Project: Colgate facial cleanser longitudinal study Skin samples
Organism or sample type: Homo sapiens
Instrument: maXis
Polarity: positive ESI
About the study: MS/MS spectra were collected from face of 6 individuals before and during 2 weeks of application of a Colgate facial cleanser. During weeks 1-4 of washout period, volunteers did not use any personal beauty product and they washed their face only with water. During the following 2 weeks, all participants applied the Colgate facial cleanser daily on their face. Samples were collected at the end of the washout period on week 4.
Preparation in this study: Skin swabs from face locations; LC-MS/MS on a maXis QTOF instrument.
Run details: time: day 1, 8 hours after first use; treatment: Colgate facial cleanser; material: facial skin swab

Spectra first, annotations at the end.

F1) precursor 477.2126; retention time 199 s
medium (5–25 %): 151.0347, 211.0737 [C14H11O2+], 213.0928, 223.0745 [C15H11O2+], 233.0816, 237.0892 [C16H13O2+], 251.1012, 267.1225 [C14H19O5+], 280.1398, 298.1514, 313.0901 [C14H17O8+ loss of C11H16O], 315.1571 [C19H23O4+ loss of C6H10O5]
strong (> 25 %): 279.1363 [C19H19O2+ loss of C6H14O7], 297.1469 [C19H21O3+ loss of C6H12O6]
F2) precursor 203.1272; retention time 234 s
weak (≤ 5 %): 82.0776, 107.0848 [C8H11+ loss of C2H8O4], 135.0792 [C9H11O+ loss of CH8O3], 157.1190, 162.0473, 171.1018 [C9H15O3+ loss of CH4O], 185.1146, 186.1190, 190.1181
medium (5–25 %): 97.1003 [C7H13+ loss of C3H6O4], 125.0953 [C8H13O+ loss of C2H6O3], 153.0897 [C9H13O2+ loss of CH6O2], 189.1116 [C9H17O4+ loss of CH2]
strong (> 25 %): 203.1271 [C10H19O4+ precursor]
F3) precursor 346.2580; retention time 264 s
medium (5–25 %): 76.0392 [C2H6NO2+], 109.0995, 111.1186, 127.1514, 175.1133, 229.1610, 293.2041, 311.2457, 323.1470, 329.2540
strong (> 25 %): 235.1995, 271.2270 [C16H31O3+ loss of C2H5NO2], 310.2370 [C18H32NO3+ loss of 2 H2O], 328.2462 [C18H34NO4+ loss of H2O]
F4) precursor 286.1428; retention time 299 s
weak (≤ 5 %): 135.1159 [C10H15+ loss of C7H5NO3], 157.0864 [C8H13O3+ loss of C9H7N], 203.1061 [C13H15O2+ loss of C4H5NO], 241.2309, 250.1919, 251.2014, 269.2136, 279.1158
medium (5–25 %): 128.0685, 171.0371, 173.0617, 202.0600
strong (> 25 %): 201.0545 [C12H9O3+ loss of C5H11N], 286.1418 [C17H20NO3+ precursor]
F5) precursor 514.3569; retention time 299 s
weak (≤ 5 %): 89.0578, 173.1457, 177.1157, 233.0795, 235.1259, 287.1541, 436.2905, 502.7568
medium (5–25 %): 133.0876, 172.1413, 498.3375
strong (> 25 %): 171.1368 [C10H19O2+], 497.3307 [C24H49O10+ loss of NH3], 514.3561 [C24H52NO10+ precursor]
F6) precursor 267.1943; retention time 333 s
medium (5–25 %): 119.0812, 123.0772, 137.1297, 141.1386, 151.1194, 167.1055 [C10H15O2+ loss of C6H12O], 167.1410, 175.0920, 189.1339, 249.2252, 251.2097
strong (> 25 %): 99.0806 [C6H11O+ loss of C10H16O2], 249.1842 [C16H25O2+ loss of H2O], 250.1853
F7) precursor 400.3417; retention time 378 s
weak (≤ 5 %): 109.0972, 123.1146, 184.1768, 202.1911, 229.1980, 239.2312, 275.1581, 296.2995
medium (5–25 %): 85.0282 [C4H5O2+], 201.1823, 219.1942 [C12H27O3+ loss of C11H19NO], 341.2696
strong (> 25 %): 183.1741 [C12H23O+], 400.3412 [C23H46NO4+ precursor]
F8) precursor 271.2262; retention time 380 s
medium (5–25 %): 95.0843 [C7H11+ loss of C9H20O3], 97.1006 [C7H13+ loss of C9H18O3], 98.1046, 109.1016 [C8H13+ loss of C8H18O3], 111.1173 [C8H15+ loss of C8H16O3], 123.1165 [C9H15+ loss of C7H16O3], 193.1935 [C14H25+ loss of C2H6O3], 236.2104
strong (> 25 %): 207.2091 [C15H27+ loss of CH2O2 + H2O], 211.2056 [C14H27O+ loss of C2H4O2], 217.1967, 235.2045 [C16H27O+ loss of 2 H2O], 253.2158 [C16H29O2+ loss of H2O], 254.2178
F9) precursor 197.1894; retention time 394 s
weak (≤ 5 %): 95.9123
medium (5–25 %): 81.0688 [C6H9+ loss of C7H16O], 98.1058, 123.1160 [C9H15+ loss of C4H10O], 127.1081, 151.1154
strong (> 25 %): 95.0849 [C7H11+ loss of C6H14O], 97.1007 [C7H13+ loss of C6H12O], 109.1006 [C8H13+ loss of C5H12O], 179.1796 [C13H23+ loss of H2O], 180.1801, 197.1906 [C13H25O+ precursor]
F10) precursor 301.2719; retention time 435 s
weak (≤ 5 %): 149.1333, 220.2132
medium (5–25 %): 97.1002 [C7H13+], 109.1005 [C8H13+ loss of C10H24O3], 121.1010 [C9H13+ loss of C9H24O3], 135.1171 [C10H15+ loss of C8H22O3], 163.1482 [C12H19+ loss of C6H18O3], 238.2234, 271.2268 [C16H31O3+ loss of C2H6], 272.2292, 284.2646
strong (> 25 %): 219.2107 [C16H27+ loss of C2H10O3], 237.2210 [C16H29O+ loss of C2H8O2], 283.2635 [C18H35O2+ loss of H2O]
F11) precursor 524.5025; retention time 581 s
medium (5–25 %): 234.2336, 238.2521 [C16H32N+], 251.2522, 254.2481 [C16H32NO+], 269.2879, 271.2322, 488.4797 [C33H62NO+ loss of 2 H2O], 507.5050, 522.5518, 522.5857
strong (> 25 %): 250.2507, 264.2691 [C18H34N+], 268.2639 [C17H34NO+], 506.4886

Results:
F1 (477.2126): Ion C25H33O9+, likely [M+H]+ of C25H32O9; structure open. Estimated probability 0.95.
F2 (203.1272): Ion C10H19O4+, likely [M+H]+ of C10H18O4; structure open.
Chance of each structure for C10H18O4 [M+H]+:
  COC(=O)CCCCCCCC(=O)O: 0.48
  Sebacic acid, O=C(O)CCCCCCCCC(=O)O: 0.19
  not listed: 0.33
F3 (346.2580): The ion is C18H36NO5+.
Chance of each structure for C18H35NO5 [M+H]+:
  Broussonetine C, O=C(CCCO)CCCCCCCCCC1NC(CO)C(O)C1O: 0.20
  Broussonetine D, O=C(CCCCO)CCCCCCCCC1NC(CO)C(O)C1O: 0.13
  not listed: 0.67
F4 (286.1428): The ion is C17H20NO3+. Estimated probability 0.99.
F5 (514.3569): Ion C24H52NO10+, likely [M+NH4]+ of C24H48O10; structure open. Class: Fatty Acyls. Estimated probability 0.95.
Chance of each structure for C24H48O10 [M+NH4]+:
  CCCCCCCC(=O)OCCOCCOCCOCCOCCOCCOCCOCCO: 0.42
  CCCCC(CC)C(=O)OCCOCCOCCOCCOCCOCCOCCOCCO: 0.23
  not listed: 0.35
F6 (267.1943): The ion is C16H27O3+.
F7 (400.3417): The ion is C23H46NO4+. Estimated probability 0.97.
F8 (271.2262): The ion is C16H31O3+. Estimated probability 1.00.
Chance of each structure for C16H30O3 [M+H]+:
  4-hydroxy-6-undecyltetrahydro-2h-pyran-2-one, CCCCCCCCCCCC1CC(O)CC(=O)O1: 0.23
  2-(5-decyloxolan-2-yl)acetic acid, CCCCCCCCCCC1CCC(CC(=O)O)O1: 0.04
  not listed: 0.73
F9 (197.1894): The ion is C13H25O+. Estimated probability 1.00.
F10 (301.2719): Ion C18H37O3+, likely [M+H]+ of C18H36O3; structure open. Estimated probability 0.99.
Chance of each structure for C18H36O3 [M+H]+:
  ethyl 16-hydroxyhexadecanoate, CCOC(=O)CCCCCCCCCCCCCCCO: 0.06
  ethyl 3-hydroxyhexadecanoate, CCCCCCCCCCCCCC(O)CC(=O)OCC: 0.05
  not listed: 0.89
F11 (524.5025): [M+H]+ of Cer 33:1;O2, C33H65NO3 (rule-based lipid annotation). Only the total of carbons and double bonds is known.
